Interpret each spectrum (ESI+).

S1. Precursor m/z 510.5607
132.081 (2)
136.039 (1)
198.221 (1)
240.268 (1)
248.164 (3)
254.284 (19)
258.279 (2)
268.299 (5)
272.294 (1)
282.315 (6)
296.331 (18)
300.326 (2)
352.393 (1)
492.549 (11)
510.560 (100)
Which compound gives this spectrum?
Composition C34H72NO+; not identified further. (p = 0.99). Observed at 64.9 min.
Annotated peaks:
  510.560 = precursor
  492.549 = C34H70N+ loss of H2O
  352.393 = C24H50N+
  300.326 = C19H42NO+
  296.331 = C20H42N+
  282.315 = C19H40N+
  268.299 = C18H38N+
  258.279 = C16H36NO+
  254.284 = C17H36N+
  198.221 = C13H28N+

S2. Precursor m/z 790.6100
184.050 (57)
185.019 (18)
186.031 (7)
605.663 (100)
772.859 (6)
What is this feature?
No annotation. Observed at 61.2 min.

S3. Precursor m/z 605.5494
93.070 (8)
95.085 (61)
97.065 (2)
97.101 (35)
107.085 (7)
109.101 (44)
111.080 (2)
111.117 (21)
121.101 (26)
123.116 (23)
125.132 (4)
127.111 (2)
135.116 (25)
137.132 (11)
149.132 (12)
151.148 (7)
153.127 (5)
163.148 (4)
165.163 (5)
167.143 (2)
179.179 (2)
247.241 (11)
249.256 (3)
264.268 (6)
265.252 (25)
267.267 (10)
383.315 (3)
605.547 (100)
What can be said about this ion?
C39H73O4+; most likely C39H74O5 as [M+H-H2O]+. No structure assigned. (p = 0.95). Observed at 59.7 min.
Annotated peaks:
  605.547 = precursor
  383.315 = C23H43O4+
  267.267 = C18H35O+
  265.252 = C18H33O+
  249.256 = C18H33+
  247.241 = C18H31+
  165.163 = C12H21+
  163.148 = C12H19+
  153.127 = C10H17O+
  151.148 = C11H19+
  149.132 = C11H17+
  137.132 = C10H17+
  135.116 = C10H15+
  125.132 = C9H17+
  123.116 = C9H15+
  121.101 = C9H13+
  111.117 = C8H15+
  109.101 = C8H13+
  107.085 = C8H11+
  97.101 = C7H13+
  95.085 = C7H11+
  93.070 = C7H9+

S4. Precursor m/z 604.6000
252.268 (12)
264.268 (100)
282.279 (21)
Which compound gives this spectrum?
Cer 18:1;O2/22:0, C40H79NO3, [M+H-H2O]+; ceramide by its class-specific fragments. Double-bond positions are not determined. Observed at 63.5 min.
Annotated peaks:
  282.279 = C18H36NO+
  264.268 = C18H34N+
  252.268 = C17H34N+

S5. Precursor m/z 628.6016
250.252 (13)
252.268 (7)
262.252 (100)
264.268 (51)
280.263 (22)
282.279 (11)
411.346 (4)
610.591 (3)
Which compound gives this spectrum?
ceramide; Cer 42:3;O2; C42H79NO3; [M+H-H2O]+. Observed at 61.9 min.
Annotated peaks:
  282.279 = C18H36NO+
  280.263 = C18H34NO+
  264.268 = C18H34N+
  262.252 = C18H32N+
  252.268 = C17H34N+
  250.252 = C17H32N+

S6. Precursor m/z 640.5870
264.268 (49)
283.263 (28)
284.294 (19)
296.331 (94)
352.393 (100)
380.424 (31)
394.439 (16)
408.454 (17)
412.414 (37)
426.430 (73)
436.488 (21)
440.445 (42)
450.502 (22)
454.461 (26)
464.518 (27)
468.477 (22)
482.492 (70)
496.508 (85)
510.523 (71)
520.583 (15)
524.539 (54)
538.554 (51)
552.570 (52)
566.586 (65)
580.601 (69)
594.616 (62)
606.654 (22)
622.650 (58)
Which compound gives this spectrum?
Composition C39H78NO5+; not identified further. (p = 0.99). Observed at 63.2 min.
Annotated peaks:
  566.586 = C37H76NO2+ loss of C2H2O3
  552.570 = C36H74NO2+ loss of C3H4O3
  538.554 = C35H72NO2+
  524.539 = C34H70NO2+
  520.583 = C36H74N+
  510.523 = C33H68NO2+
  496.508 = C32H66NO2+
  482.492 = C31H64NO2+
  468.477 = C30H62NO2+
  464.518 = C32H66N+
  454.461 = C29H60NO2+
  450.502 = C31H64N+
  440.445 = C28H58NO2+
  436.488 = C30H62N+
  426.430 = C27H56NO2+
  412.414 = C26H54NO2+
  408.454 = C28H58N+
  394.439 = C27H56N+
  380.424 = C26H54N+
  352.393 = C24H50N+
  296.331 = C20H42N+
  284.294 = C18H38NO+
  283.263 = C18H35O2+
  264.268 = C18H34N+

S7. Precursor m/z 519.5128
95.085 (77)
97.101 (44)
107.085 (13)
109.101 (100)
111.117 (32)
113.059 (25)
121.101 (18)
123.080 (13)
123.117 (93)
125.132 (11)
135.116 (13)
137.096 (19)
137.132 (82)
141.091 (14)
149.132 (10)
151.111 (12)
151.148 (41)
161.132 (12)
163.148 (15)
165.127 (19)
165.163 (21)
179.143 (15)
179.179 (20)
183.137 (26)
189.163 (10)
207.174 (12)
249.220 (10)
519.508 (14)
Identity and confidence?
Best ion formula, uncertain: C35H67O2+. (p = 0.81). Observed at 60.2 min.
Annotated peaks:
  519.508 = precursor
  249.220 = C17H29O+
  207.174 = C14H23O+
  189.163 = C14H21+
  183.137 = C11H19O2+
  179.179 = C13H23+
  179.143 = C12H19O+
  165.163 = C12H21+
  165.127 = C11H17O+
  163.148 = C12H19+
  161.132 = C12H17+
  151.148 = C11H19+
  151.111 = C10H15O+
  149.132 = C11H17+
  141.091 = C8H13O2+
  137.132 = C10H17+
  137.096 = C9H13O+
  135.116 = C10H15+
  125.132 = C9H17+
  123.117 = C9H15+
  123.080 = C8H11O+
  121.101 = C9H13+
  113.059 = C6H9O2+
  111.117 = C8H15+
  109.101 = C8H13+
  107.085 = C8H11+
  97.101 = C7H13+
  95.085 = C7H11+

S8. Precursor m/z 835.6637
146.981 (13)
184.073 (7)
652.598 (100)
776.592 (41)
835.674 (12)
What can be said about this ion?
[M+Na]+ of SM 42:2;O2, C47H93N2O6P. (p = 0.94). Observed at 62.0 min.
Annotated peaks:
  835.674 = precursor
  776.592 = C44H84NNaO6P+ loss of C3H9N
  146.981 = C2H5NaO4P+

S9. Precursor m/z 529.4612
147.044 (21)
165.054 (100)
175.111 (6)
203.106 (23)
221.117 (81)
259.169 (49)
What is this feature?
Composition C35H61O3+; not identified further. (p = 0.99). Observed at 62.9 min.
Annotated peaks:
  259.169 = C17H23O2+
  221.117 = C13H17O3+
  203.106 = C13H15O2+
  175.111 = C12H15O+
  165.054 = C9H9O3+
  147.044 = C9H7O2+

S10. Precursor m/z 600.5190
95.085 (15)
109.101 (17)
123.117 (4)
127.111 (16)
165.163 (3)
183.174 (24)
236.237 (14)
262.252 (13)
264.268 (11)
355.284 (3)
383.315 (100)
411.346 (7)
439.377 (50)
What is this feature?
Lipid: TG 32:0 (C35H66O6, [M+NH4]+). Observed at 59.6 min.
Annotated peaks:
  439.377 = C27H51O4+
  411.346 = C25H47O4+
  383.315 = C23H43O4+
  264.268 = C18H34N+
  262.252 = C18H32N+
  236.237 = C16H30N+
  183.174 = C12H23O+
  127.111 = C8H15O+
  123.117 = C9H15+
  109.101 = C8H13+
  95.085 = C7H11+

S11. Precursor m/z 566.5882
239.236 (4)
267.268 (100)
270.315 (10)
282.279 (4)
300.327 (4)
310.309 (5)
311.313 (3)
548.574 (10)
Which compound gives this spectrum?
C37H76NO2+; most likely C37H75NO2 as [M+H]+. No structure assigned. (p = 0.79). Observed at 63.8 min.
Annotated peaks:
  548.574 = C37H74NO+ loss of H2O
  310.309 = C20H40NO+
  300.327 = C19H42NO+
  270.315 = C18H40N+
  267.268 = C18H35O+

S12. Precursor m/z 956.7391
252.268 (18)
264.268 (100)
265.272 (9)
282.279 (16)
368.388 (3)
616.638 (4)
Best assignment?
C54H102NO12+; most likely C54H103NO13 as [M+H-H2O]+. No structure assigned. Class: Sphingolipids. (p = 0.99). Observed at 62.3 min.
Annotated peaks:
  616.638 = C42H82NO+
  282.279 = C18H36NO+
  264.268 = C18H34N+
  252.268 = C17H34N+

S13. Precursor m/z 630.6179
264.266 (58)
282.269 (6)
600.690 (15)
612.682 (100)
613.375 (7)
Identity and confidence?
Level 3: Cer 18:1;O2/24:1 | C42H81NO3 | [M+H-H2O]+. Observed at 61.2 min.

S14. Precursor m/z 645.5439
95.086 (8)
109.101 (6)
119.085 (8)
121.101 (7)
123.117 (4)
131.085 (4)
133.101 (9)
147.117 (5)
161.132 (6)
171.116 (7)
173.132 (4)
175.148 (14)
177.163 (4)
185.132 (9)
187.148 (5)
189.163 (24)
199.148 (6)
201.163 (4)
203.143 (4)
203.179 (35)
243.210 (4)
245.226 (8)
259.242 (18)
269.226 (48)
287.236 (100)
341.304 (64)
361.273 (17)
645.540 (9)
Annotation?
C41H73O5+; most likely C41H72O5 as [M+H]+. No structure assigned. (p = 1.00). Observed at 61.5 min.
Annotated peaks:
  645.540 = precursor
  361.273 = C23H37O3+
  341.304 = C21H41O3+
  287.236 = C20H31O+
  269.226 = C20H29+
  259.242 = C19H31+
  245.226 = C18H29+
  243.210 = C18H27+
  203.179 = C15H23+
  199.148 = C15H19+
  189.163 = C14H21+
  187.148 = C14H19+
  185.132 = C14H17+
  177.163 = C13H21+
  175.148 = C13H19+
  171.116 = C13H15+
  161.132 = C12H17+
  147.117 = C11H15+
  133.101 = C10H13+
  121.101 = C9H13+
  119.085 = C9H11+
  109.101 = C8H13+
  95.086 = C7H11+

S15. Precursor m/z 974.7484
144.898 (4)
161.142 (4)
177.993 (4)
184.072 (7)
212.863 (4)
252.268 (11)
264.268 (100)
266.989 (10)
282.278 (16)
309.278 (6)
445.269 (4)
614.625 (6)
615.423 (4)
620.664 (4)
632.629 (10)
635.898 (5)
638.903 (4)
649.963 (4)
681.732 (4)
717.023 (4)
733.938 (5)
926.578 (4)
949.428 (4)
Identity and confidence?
C54H104NO13+; most likely C54H103NO13 as [M+H]+. No structure assigned. (p = 0.94). Observed at 62.1 min.
Chance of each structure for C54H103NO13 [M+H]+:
  CCCCCCCCCCCCCC=CC(O)C(COC1OC(CO)C(O)C(O)C1OC1OC(CO)C(O)C(O)C1O)NC(=O)CCCCCCCCCCCCCCCCCCCCCCC 0.13
  CCCCCCCCCCCCCC=CC(O)C(COC1OC(CO)C(O)C(OC2OC(CO)C(O)C(O)C2O)C1O)NC(=O)CCCCCCCCCCCCCCCCCCCCCCC 0.12
  not listed 0.75
Annotated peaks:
  632.629 = C42H82NO2+
  614.625 = C42H80NO+
  309.278 = C20H37O2+
  282.278 = C18H36NO+
  264.268 = C18H34N+
  252.268 = C17H34N+

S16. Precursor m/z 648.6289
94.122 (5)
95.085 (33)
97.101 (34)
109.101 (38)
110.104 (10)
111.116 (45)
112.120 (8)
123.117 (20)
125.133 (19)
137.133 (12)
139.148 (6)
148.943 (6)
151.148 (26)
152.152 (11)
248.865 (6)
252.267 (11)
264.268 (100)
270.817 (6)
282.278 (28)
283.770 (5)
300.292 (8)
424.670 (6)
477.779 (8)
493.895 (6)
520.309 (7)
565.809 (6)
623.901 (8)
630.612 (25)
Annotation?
Fragments are those of a ceramide. Mass fits Cer 18:1;O2/24:1, C42H81NO3, as [M+H]+. Observed at 63.5 min.
Annotated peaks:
  282.278 = C18H36NO+
  264.268 = C18H34N+
  252.267 = C17H34N+
  151.148 = C11H19+
  139.148 = C10H19+
  137.133 = C10H17+
  125.133 = C9H17+
  123.117 = C9H15+
  111.116 = C8H15+
  109.101 = C8H13+
  97.101 = C7H13+
  95.085 = C7H11+

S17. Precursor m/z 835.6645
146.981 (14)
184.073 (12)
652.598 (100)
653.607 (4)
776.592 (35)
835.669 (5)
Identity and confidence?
C47H93N2NaO6P+; most likely C47H93N2O6P as [M+Na]+. No structure assigned. (p = 0.96). Observed at 60.9 min.
Annotated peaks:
  835.669 = precursor
  776.592 = C44H84NNaO6P+ loss of C3H9N
  146.981 = C2H5NaO4P+

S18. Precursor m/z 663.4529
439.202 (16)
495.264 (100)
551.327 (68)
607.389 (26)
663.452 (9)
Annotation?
[M+H]+ of Tris(2,4-di-tert-butylphenyl)phosphate (C42H63O4P); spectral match. CC(C)(C)c1ccc(OP(=O)(Oc2ccc(C(C)(C)C)cc2C(C)(C)C)Oc2ccc(C(C)(C)C)cc2C(C)(C)C)c(C(C)(C)C)c1. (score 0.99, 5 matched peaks). Observed at 61.3 min.
Annotated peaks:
  663.452 = precursor
  607.389 = C38H56O4P+ loss of C4H8
  551.327 = C34H48O4P+
  495.264 = C30H40O4P+
  439.202 = C26H32O4P+

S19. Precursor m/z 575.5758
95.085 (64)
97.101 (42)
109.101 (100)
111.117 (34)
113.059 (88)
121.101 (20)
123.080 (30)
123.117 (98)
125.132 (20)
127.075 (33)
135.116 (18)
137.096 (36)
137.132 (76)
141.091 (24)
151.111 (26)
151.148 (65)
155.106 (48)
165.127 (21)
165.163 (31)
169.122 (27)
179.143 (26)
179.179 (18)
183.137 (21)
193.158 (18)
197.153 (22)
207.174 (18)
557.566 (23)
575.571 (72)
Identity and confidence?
Best ion formula, uncertain: C39H75O2+. (p = 0.56). Observed at 64.1 min.
Annotated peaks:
  575.571 = precursor
  557.566 = C39H73O+ loss of H2O
  207.174 = C14H23O+
  197.153 = C12H21O2+
  193.158 = C13H21O+
  183.137 = C11H19O2+
  179.179 = C13H23+
  179.143 = C12H19O+
  169.122 = C10H17O2+
  165.163 = C12H21+
  165.127 = C11H17O+
  155.106 = C9H15O2+
  151.148 = C11H19+
  151.111 = C10H15O+
  141.091 = C8H13O2+
  137.132 = C10H17+
  137.096 = C9H13O+
  135.116 = C10H15+
  127.075 = C7H11O2+
  125.132 = C9H17+
  123.117 = C9H15+
  123.080 = C8H11O+
  121.101 = C9H13+
  113.059 = C6H9O2+
  111.117 = C8H15+
  109.101 = C8H13+
  97.101 = C7H13+
  95.085 = C7H11+

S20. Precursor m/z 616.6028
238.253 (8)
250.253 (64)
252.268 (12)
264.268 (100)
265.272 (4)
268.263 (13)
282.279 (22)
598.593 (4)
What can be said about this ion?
ceramide; Cer 41:2;O2; C41H79NO3; [M+H-H2O]+. Observed at 62.6 min.
Annotated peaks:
  282.279 = C18H36NO+
  268.263 = C17H34NO+
  264.268 = C18H34N+
  252.268 = C17H34N+
  250.253 = C17H32N+
  238.253 = C16H32N+

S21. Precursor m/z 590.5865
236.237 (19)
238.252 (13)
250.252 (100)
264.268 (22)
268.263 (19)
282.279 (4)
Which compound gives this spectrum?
Composition C39H76NO2+; not identified further. (p = 1.00). Observed at 62.7 min.
Annotated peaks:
  282.279 = C18H36NO+
  268.263 = C17H34NO+
  264.268 = C18H34N+
  250.252 = C17H32N+
  238.252 = C16H32N+
  236.237 = C16H30N+

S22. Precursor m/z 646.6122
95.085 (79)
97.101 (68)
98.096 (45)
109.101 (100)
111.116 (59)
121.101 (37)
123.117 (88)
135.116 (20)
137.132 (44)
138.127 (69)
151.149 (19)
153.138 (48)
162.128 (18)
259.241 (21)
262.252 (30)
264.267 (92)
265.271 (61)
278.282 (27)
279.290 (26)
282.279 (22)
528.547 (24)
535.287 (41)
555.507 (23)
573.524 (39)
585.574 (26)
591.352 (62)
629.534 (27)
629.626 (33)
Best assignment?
Level 3: Cer 42:3;O2 | C42H79NO3 | [M+H]+. Observed at 62.0 min.
Annotated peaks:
  573.524 = C38H69O3+ loss of C4H11N
  528.547 = C37H70N+
  282.279 = C18H36NO+
  278.282 = C19H36N+
  264.267 = C18H34N+
  262.252 = C18H32N+
  259.241 = C19H31+
  162.128 = C11H16N+
  151.149 = C11H19+
  138.127 = C9H16N+
  137.132 = C10H17+
  135.116 = C10H15+
  123.117 = C9H15+
  121.101 = C9H13+
  111.116 = C8H15+
  109.101 = C8H13+
  98.096 = C6H12N+
  97.101 = C7H13+
  95.085 = C7H11+

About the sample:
Organism: Homo sapiens
Acquired on: LTQ Orbitrap Velos
Study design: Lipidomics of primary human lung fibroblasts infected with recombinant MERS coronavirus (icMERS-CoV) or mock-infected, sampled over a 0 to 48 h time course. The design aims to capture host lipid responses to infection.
Run details: treatment: icMERS-CoV infection; material: primary lung fibroblasts; method: lipidomics LC-MS/MS, HSST3 column, positive mode; time: 0 h
Dataset: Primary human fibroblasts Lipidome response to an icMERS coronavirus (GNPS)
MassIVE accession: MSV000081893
